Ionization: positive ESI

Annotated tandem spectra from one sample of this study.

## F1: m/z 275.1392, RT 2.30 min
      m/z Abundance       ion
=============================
  70.0654       999  C4H8N+
  71.0688        32
  72.0811        52 C4H10N+
  84.0809        59 C5H10N+
  86.0966        69 C5H12N+
 120.0811        48 C8H10N+
 125.0236        31
 129.1025        33
 132.0812        42 C9H10N+
 136.0760        50 C8H10NO+
 160.0756        97 C10H10NO+
 213.1278        39
 259.1082        32
 275.1385       245 precursor
Assignment: The ion is C15H19N2O3+. Class: Carboxylic acids and derivatives. Confidence 1.00.

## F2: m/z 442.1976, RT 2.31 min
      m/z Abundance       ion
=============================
  70.0655       764  C4H8N+
  72.0811       411 C4H10N+
  84.0810       304 C5H10N+
  86.0965       500 C5H12N+
 119.0732       250 C8H9N+•
 120.0809       153 C8H10N+
 129.1027       137 C6H13N2O+
 136.0763       436 C8H10NO+
 178.0867       221 C10H12NO2+
 229.1550       306 C11H21N2O3+
 235.1443       152 C13H19N2O2+
 254.1177       139 C16H16NO2+
 269.1286       367 C16H17N2O2+
 315.1340       999 C17H19N2O4+
Assignment: Ion C23H28N3O6+, likely [M+H]+ of C23H27N3O6; structure open. Class: Carboxylic acids and derivatives. Confidence 0.95.
Chance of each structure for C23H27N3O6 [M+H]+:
- CC(C)C1NC(=O)C(N)Cc2ccc(O)c(c2)Oc2ccc(cc2)CC(C(=O)O)NC1=O (in silico) (17%)
- CCCC1NC(=O)C(N)Cc2ccc(O)c(c2)Oc2ccc(cc2)CC(C(=O)O)NC1=O (in silico) (3%)
- other (80%)

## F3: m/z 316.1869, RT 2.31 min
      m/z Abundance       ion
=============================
  70.0655        82  C4H8N+
  72.0811        63 C4H10N+
  84.0809        59 C5H10N+
  86.0965       120 C5H12N+
 113.0710        32 C5H9N2O+
 120.0809        35 C8H10N+
 129.1023        34 C6H13N2O+
 141.0661        94 C6H9N2O2+
 158.1176        96 C8H16NO2+
 280.1658        44 C14H22N3O3+
 284.1607       105 C13H22N3O4+
 298.1763       215 C14H24N3O4+
 299.1795        41
 316.1867       999 precursor
Assignment: The ion is C14H26N3O5+. Confidence 0.98.

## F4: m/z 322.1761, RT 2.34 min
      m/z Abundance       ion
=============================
  70.0655       207  C4H8N+
  84.0809       252 C5H10N+
  85.0649       258  C5H9O+
  86.0965       195 C5H12N+
  98.0601       999 C5H8NO+
 120.0811       282 C8H10N+
 126.0553       542 C6H8NO2+
 130.1230       422 C7H16NO+
 191.1072       229 C12H15O2+
 209.1177       317 C12H17O3+
 227.1279       641 C12H19O4+
 276.1707       229 C15H22N3O2+
 306.1812       257
 322.1765       298 precursor
Assignment: Ion C16H24N3O4+, likely [M+H]+ of C16H23N3O4; structure open. Confidence 0.93.

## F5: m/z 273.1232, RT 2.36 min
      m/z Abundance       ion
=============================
  70.0655        38
 209.1077       456 C14H13N2+
 210.1112        83
 255.1129       999 C15H15N2O2+
 256.1165       163
 273.1232       251 precursor
Assignment: Ion C15H17N2O3+, likely [M+H]+ of C15H16N2O3; structure open. Class: Carboxylic acids and derivatives. Confidence 0.80.

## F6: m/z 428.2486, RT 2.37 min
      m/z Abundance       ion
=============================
  69.0338       272  C4H5O+
  70.0655       960
  72.0810       511
  84.0809       452
  86.0965       932
  87.0442       574 C4H7O2+
  89.0598       999 C4H9O2+
  99.0441       456 C5H7O2+
 111.0442       499 C6H7O2+
 116.0706       275
 129.1025       267
 133.0862       410 C6H13O3+
 155.0702       301 C8H11O3+
 411.2228       346 C18H35O10+
Assignment: The ion is C18H38NO10+. Confidence 0.94.

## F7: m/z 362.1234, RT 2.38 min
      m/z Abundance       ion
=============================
  70.0654       155  C4H8N+
  72.0811       206 C4H10N+
  86.0965       261 C5H12N+
 116.0708       217 C5H10NO2+
 120.0810       207 C8H10N+
 123.0443       389 C7H7O2+
 135.0443       103 C8H7O2+
 139.0392       154 C7H7O3+
 152.0708       999 C8H10NO2+
 153.0741        95
 181.0498       413 C9H9O4+
 185.1654        84
 198.0766       682 C9H12NO4+
 219.1490        67
Assignment: Ion C18H20NO7+, likely [M+H]+ of C18H19NO7; structure open. Class: Carboxylic acids and derivatives. Confidence 1.00.
Chance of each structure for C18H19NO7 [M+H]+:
- O=C(CCc1ccc(O)c(O)c1)NC(Cc1ccc(O)c(O)c1)C(=O)O (44%)
- other (56%)

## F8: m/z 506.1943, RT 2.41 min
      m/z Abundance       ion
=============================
  70.0654       212  C4H8N+
  72.0811       106 C4H10N+
  86.0965       127 C5H12N+
 119.0733       344 C8H9N+•
 120.0810       139 C8H10N+
 136.0761       332 C8H10NO+
 137.0239        68 C7H5O3+
 146.0601        83 C9H8NO+
 252.1021       109 C16H14NO2+
 254.1173       191 C16H16NO2+
 269.1284       463 C16H17N2O2+
 298.1078        97 C17H16NO4+
 315.1339       999 C17H19N2O4+
 316.1371       233
Assignment: Ion C27H28N3O7+, likely [M+H]+ of C27H27N3O7; structure open. Confidence 0.94.
Chance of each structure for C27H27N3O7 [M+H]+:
- NC1Cc2ccc(O)c(c2)Oc2ccc(cc2)CC(C(=O)O)NC(=O)C(Cc2ccc(O)cc2)NC1=O (in silico) (14%)
- NC1Cc2ccc(cc2)Oc2cc(ccc2O)CC(C(=O)O)N=C(O)C(Cc2ccc(O)cc2)N=C1O (in silico) (3%)
- other (83%)

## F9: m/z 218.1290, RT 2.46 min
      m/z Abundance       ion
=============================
  72.0811        54 C4H10N+
  91.0541        96   C7H7+
 117.0700        65   C9H9+
 119.0857        35  C9H11+
 131.0494        39  C9H7O+
 134.0967       138 C9H12N+
 137.0965        42 C9H13O+
 148.1123       733 C10H14N+
 149.1157        85
 190.1344        62 C11H16N3+
 192.0658        31
 201.1121        33
 202.1229        32
 218.1288       999 precursor
Assignment: Ion C12H16N3O+, likely [M+H]+ of C12H15N3O; structure open. Confidence 0.94.

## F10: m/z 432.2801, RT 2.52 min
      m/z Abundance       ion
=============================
  70.0654       305
  72.0810       117
  84.0445        64
  84.0809       157
  85.0285        59 C4H5O2+
  86.0965       559
  89.0598       999 C4H9O2+
 102.0550        61
 116.0708        82
 120.0811       107
 129.1026        92
 133.0862       544 C6H13O3+
 177.1125       127 C8H17O4+
 415.2540        87 C18H39O10+
Assignment: The ion is C18H42NO10+. Class: Organooxygen compounds. Confidence 1.00.

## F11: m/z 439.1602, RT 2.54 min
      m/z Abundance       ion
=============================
 133.0651       999  C9H9O+
 134.0685       100
 139.0394        67 C7H7O3+
 151.0391       121 C8H7O3+
 163.0390        88 C9H7O3+
 181.0497        83 C9H9O4+
 205.0498       202 C11H9O4+
 247.0602        76 C13H11O5+
 265.0707        43 C13H13O6+
 271.0964       225 C16H15O4+
 283.0812        55 C13H15O7+
 283.0968        37
 289.1069        64 C16H17O5+
 325.1069        85 C19H17O5+
Assignment: Ion C21H27O10+, likely [M+H]+ of C21H26O10; structure open. Confidence 0.90.
Chance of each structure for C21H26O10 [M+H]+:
- OCC1OC(c2c(O)cc(O)c(CC(O)Cc3cccc(O)c3)c2O)C(O)C(O)C1O (in silico) (15%)
- other (85%)

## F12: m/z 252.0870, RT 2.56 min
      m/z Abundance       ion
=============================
  86.0966        31
 118.0651        41  C8H8N+
 120.0810       951 C8H10N+
 121.0844        98
 136.0761       161 C8H10NO+
 146.0603       121 C9H8NO+
 165.0549        85 C9H9O3+
 166.0862        49 C9H12NO2+
 182.0816        87 C9H12NO3+
 188.0709       366 C11H10NO2+
 189.0742        47
 206.0815       999 C11H12NO3+
 207.0850       132
 236.0376       130
Assignment: Ion C12H14NO5+, likely [M+H]+ of C12H13NO5; structure open. Confidence 0.93.
Chance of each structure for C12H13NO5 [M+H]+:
- n-carboxyacetyl-d-phenylalanine, O=C(O)CC(=O)NC(Cc1ccccc1)C(=O)O (15%)
- other (85%)

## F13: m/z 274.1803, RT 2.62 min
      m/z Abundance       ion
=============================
  86.0965        10 C5H12N+
 121.0650         9  C8H9O+
 126.0552         9 C6H8NO2+
 171.0806        19 C12H11O+
 179.0856         7
 194.1182         8 C11H16NO2+
 197.0967         6
 211.1120       116 C15H15O+
 212.1154        16
 213.1276       200 C15H17O+
 214.1310        32
 227.1432         8 C16H19O+
 239.1429        17 C17H19O+
 274.1801       999 precursor
Assignment: The ion is C17H24NO2+. Confidence 0.95.

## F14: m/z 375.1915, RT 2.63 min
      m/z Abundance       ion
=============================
  70.0654       163  C4H8N+
  84.0809       545 C5H10N+
  86.0965       999 C5H12N+
 116.0708       656 C5H10NO2+
 120.0810       396 C8H10N+
 130.0865       129 C6H12NO2+
 215.1389       234 C10H19N2O3+
 233.1649       452 C14H21N2O+
 243.1341       220 C11H19N2O4+
 252.1383       182 C17H18NO+
 312.1592       162 C19H22NO3+
 315.1703       765 C18H23N2O3+
 316.1738       172
 375.1912       238 precursor
Assignment: Formula only (level 4): C20H26N2O5, [M+H]+.

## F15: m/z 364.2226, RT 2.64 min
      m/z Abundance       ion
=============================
  70.0655       322  C4H8N+
  72.0811       999 C4H10N+
  84.0808       235 C5H10N+
  86.0965       330 C5H12N+
 116.0707       172 C5H10NO2+
 120.0810       392 C8H10N+
 123.0442       117 C7H7O2+
 154.0840       189
 171.1493       506 C9H19N2O+
 199.1446       179 C10H19N2O2+
 207.1131       327 C11H15N2O2+
 251.1363       216
 253.1522       356
 364.2211       367 precursor
Assignment: Ion C19H30N3O4+, likely [M+H]+ of C19H29N3O4; structure open. Class: Polypeptides. Confidence 0.94.
Chance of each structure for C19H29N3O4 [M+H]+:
- Val-Val-Phe, CC(C)C(N)C(=O)NC(C(=O)NC(Cc1ccccc1)C(=O)O)C(C)C (11%)
- other (89%)

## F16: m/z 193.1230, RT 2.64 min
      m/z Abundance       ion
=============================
  91.0542       142   C7H7+
  93.0698        60   C7H9+
 105.0700       134   C8H9+
 131.0857        95 C10H11+
 133.1015       999 C10H13+
 134.1048        97
 135.0443        93 C8H7O2+
 137.1079        57
 138.0553        99
 147.1171        87 C11H15+
 164.1070        69
 170.9734        66
 175.1118        97 C12H15O+
 193.1227       145 precursor
Assignment: The ion is C12H17O2+. Confidence 1.00.
Chance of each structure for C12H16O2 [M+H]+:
- CC(=O)OC1CC2CC1C1CC=CC21 (21%)
- C=C(C)C1C=CC2(C)OC(=O)CC2C1 (6%)
- other (73%)

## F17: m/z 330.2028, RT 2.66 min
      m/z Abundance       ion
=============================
  70.0655        71  C4H8N+
  72.0810        74 C4H10N+
  84.0809       163 C5H10N+
  86.0965       152 C5H12N+
  90.0551        45 C3H8NO2+
 123.0442        58 C7H7O2+
 141.0662       213 C6H9N2O2+
 173.1288        89 C8H17N2O2+
 280.1660        57 C14H22N3O3+
 294.1814        39 C15H24N3O3+
 298.1762       592 C14H24N3O4+
 299.1801       117
 312.1919       231 C15H26N3O4+
 330.2024       999 precursor
Assignment: The ion is C15H28N3O5+. Confidence 0.97.

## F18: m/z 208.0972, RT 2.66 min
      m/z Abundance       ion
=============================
  84.9598        60
 120.0810       999 C8H10N+
 121.0844       105
 121.1013        51
 124.0760       270
 131.0859        47
 134.0969        55
 149.0964        56
 162.0914       133 C10H12NO+
 163.1119        44
 164.1072       146
 166.0864       268 C9H12NO2+
 191.1066        33
 192.1023       128
Assignment: Formula C11H13NO3, ion [M+H]+. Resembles N-acetylphenylalanine (c1ccc(CC(NC(C)=O)C(=O)O)cc1) but not peak for peak; possibly an isomer. (Carboxylic acids and derivatives)

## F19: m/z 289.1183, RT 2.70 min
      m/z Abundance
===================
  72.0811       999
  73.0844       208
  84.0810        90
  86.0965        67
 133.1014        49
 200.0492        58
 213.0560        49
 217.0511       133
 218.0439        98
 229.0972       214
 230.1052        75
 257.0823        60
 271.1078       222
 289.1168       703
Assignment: Not annotated.

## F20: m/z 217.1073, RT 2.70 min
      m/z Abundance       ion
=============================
  55.0547        96   C4H7+
  72.0811       160
  83.0493       168  C5H7O+
 101.0598       168 C5H9O2+
 109.1014       111  C8H13+
 111.0442       536 C6H7O2+
 129.0549       131 C6H9O3+
 137.0963       193 C9H13O+
 155.0704       999 C8H11O3+
 155.1069        97 C9H15O2+
 173.0812       919 C8H13O4+
 176.9724        99
 199.0972       121 C10H15O4+
 217.1072       728 precursor
Assignment: Best ion formula, uncertain: C10H17O5+. Confidence 0.76.

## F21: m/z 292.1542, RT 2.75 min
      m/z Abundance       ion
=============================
  84.0809       315 C5H10N+
  86.0601        92 C4H8NO+
 102.0914       661 C5H12NO+
 103.0948        64
 123.0442       999 C7H7O2+
 124.0476        71
 149.0597        69 C9H9O2+
 163.0752        50 C10H11O2+
 191.0704       257 C11H11O3+
 192.1023        65 C11H14NO2+
 274.1072        51
 274.1434       112 C16H20NO3+
 275.1478        53
 292.1540       738 precursor
Assignment: The ion is C16H22NO4+. Confidence 0.99.

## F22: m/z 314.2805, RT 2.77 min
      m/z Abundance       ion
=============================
  84.0809        31
  86.0964        32
 142.1229       999 C8H16NO+
 143.1262        89
 156.1383        92 C9H18NO+
 207.1542        33
 314.2802       653 precursor
Assignment: Ion C17H36N3O2+, likely [M+H]+ of C17H35N3O2; structure open. Confidence 0.90.

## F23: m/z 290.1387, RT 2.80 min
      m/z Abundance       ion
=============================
  84.0809       158 C5H10N+
 102.0914       161 C5H12NO+
 123.0442       165 C7H7O2+
 160.0507       266
 161.0596        82 C10H9O2+
 189.0550       999 C11H9O3+
 190.0581       155
 231.0653       399 C13H11O4+
 236.1647        95
 246.1125       232 C14H16NO3+
 254.1756       180
 272.1861        93
 273.0757       114
 290.1380       595 precursor
Assignment: The ion is C16H20NO4+. This ion alone may not settle the call. Confidence 0.95.

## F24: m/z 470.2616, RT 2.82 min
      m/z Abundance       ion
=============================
  70.0654       430  C4H8N+
  72.0811       496 C4H10N+
  84.0445       770 C4H6NO+
  84.0809       169 C5H10N+
  86.0965       838 C5H12N+
 101.0711       999 C4H9N2O+
 120.0810       145 C8H10N+
 132.1023       175 C6H14NO2+
 183.1131       657 C9H15N2O2+
 197.1291       259 C10H17N2O2+
 211.1079       208 C10H15N2O3+
 242.1499       305 C11H20N3O3+
 243.1339       277 C11H19N2O4+
 339.1663       282 C15H23N4O5+
Assignment: Ion C21H36N5O7+, likely [M+H]+ of C21H35N5O7; structure open. Class: Polypeptides. Confidence 0.94.

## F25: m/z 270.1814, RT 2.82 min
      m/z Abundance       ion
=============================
  70.0656       132  C4H8N+
  84.0810       134 C5H10N+
  86.0965       190 C5H12N+
 105.0702        86   C8H9+
 112.0760       229 C6H10NO+
 132.0770       151 C4H10N3O2+
 140.0708       170 C7H10NO2+
 158.1175       138 C8H16NO2+
 217.1228       110
 224.1760       208 C12H22N3O+
 252.1706       999 C13H22N3O2+
 253.1748       152
 254.0796       128
 270.1810       396 precursor
Assignment: Best ion formula, uncertain: C13H24N3O3+. Confidence 0.80.

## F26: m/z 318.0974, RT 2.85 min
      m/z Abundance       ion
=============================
 123.0442       536 C7H7O2+
 124.0476        44
 136.0396       999 C7H6NO2+
 137.0429        75
 154.0500       371 C7H8NO3+
 165.0547        78 C9H9O3+
 257.1646        35
 301.1545        49
Assignment: Ion C16H16NO6+, likely [M+H]+ of C16H15NO6; structure open. Confidence 1.00.

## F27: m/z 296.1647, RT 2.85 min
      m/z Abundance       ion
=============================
  70.0654       132  C4H8N+
  91.0542       294   C7H7+
 178.0779       457 C14H10+•
 191.0858       622 C15H11+
 192.0892       130
 193.1016       210 C15H13+
 204.0936        66
 219.1169       999 C17H15+
 220.1203       223
 229.1013        65 C18H13+
 250.1590       930 C18H20N+
 251.1623       205
 278.1539       128 C19H20NO+
 296.1644       190 precursor
Assignment: Ion C19H22NO2+, likely [M+H]+ of C19H21NO2; structure open. Confidence 0.99.
Chance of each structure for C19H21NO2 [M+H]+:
- CNCCCC1(C(=O)O)c2ccccc2Cc2ccccc21 (in silico) (8%)
- CNCCCC12OC(c3ccccc31)C(O)c1ccccc12 (6%)
- other (86%)

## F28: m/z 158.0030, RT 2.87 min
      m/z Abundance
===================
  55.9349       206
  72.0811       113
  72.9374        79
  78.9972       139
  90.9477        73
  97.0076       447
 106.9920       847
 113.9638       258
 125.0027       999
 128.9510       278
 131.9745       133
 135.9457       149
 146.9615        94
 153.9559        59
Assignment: No confident match or formula.

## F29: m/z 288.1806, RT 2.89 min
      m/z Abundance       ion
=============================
  62.0605       117 C2H8NO+
  72.0811       582 C4H10N+
 111.0442       165 C6H7O2+
 163.1118       156 C11H15O+
 164.0704       199
 181.1223       115 C11H17O2+
 189.0547       185
 191.1069       220 C12H15O2+
 213.1277       157
 227.1277       167 C12H19O4+
 229.0970       123
 252.1593       424 C14H22NO3+
 270.1699       999 C14H24NO4+
 271.1736       121
Assignment: The ion is C14H26NO5+. Confidence 0.96.

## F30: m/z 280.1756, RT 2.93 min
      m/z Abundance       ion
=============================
  55.0547        56   C4H7+
  83.0857        78  C6H11+
  86.0965        61
  97.1012       280  C7H13+
 107.0857        72  C8H11+
 113.0598       539 C6H9O2+
 125.0963       473 C8H13O+
 171.1016       238 C9H15O3+
 189.1124       495 C9H17O4+
 190.1155        63
 227.1277       999 C12H19O4+
 228.1311       133
 245.1384       859 C12H21O5+
 246.1419       133
Assignment: The ion is C12H26NO6+. Confidence 1.00.

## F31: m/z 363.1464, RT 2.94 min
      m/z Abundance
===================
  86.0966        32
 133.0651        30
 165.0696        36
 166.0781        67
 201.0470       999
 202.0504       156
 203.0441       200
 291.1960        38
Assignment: Not annotated.

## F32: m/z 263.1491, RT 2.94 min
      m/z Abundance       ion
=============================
  55.0548       177   C4H7+
  67.0546       159   C5H7+
  83.0856       294  C6H11+
  97.1013       862  C7H13+
 107.0857       257  C8H11+
 113.0598       802
 120.0809       118
 125.0964       999 C8H13O+
 171.1016       336 C9H15O3+
 176.1074       255
 189.1125       865 C9H17O4+
 227.1279       992 C12H19O4+
 228.1308       131
 245.1384       674 C12H21O5+
Assignment: Level 3: C12H22O6 | [M+H]+ | MG 9:1;O2 or isomer. The places of the oxygens and of any double bond are not determined. Class: monoacylglycerol.

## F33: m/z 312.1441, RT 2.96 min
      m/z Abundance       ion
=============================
 124.0759       999 C7H10NO+
 125.0794        93
 126.0916        68 C7H12NO+
 138.0916       158 C8H12NO+
 154.0863       340 C8H12NO2+
 166.0864       287 C9H12NO2+
 168.1021        93 C9H14NO2+
 206.1179        55 C12H16NO2+
 234.1125       122 C13H16NO3+
 248.1280        74 C14H18NO3+
 267.1701        66
 276.1229       100 C15H18NO4+
 294.1334       185 C15H20NO5+
 312.1441       164 precursor
Assignment: The ion is C15H22NO6+. Confidence 1.00.
Chance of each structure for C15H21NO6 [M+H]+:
- Domoic acid, CC(=CC=CC(C)C(=O)O)C1CNC(C(=O)O)C1CC(=O)O (14%)
- other (86%)
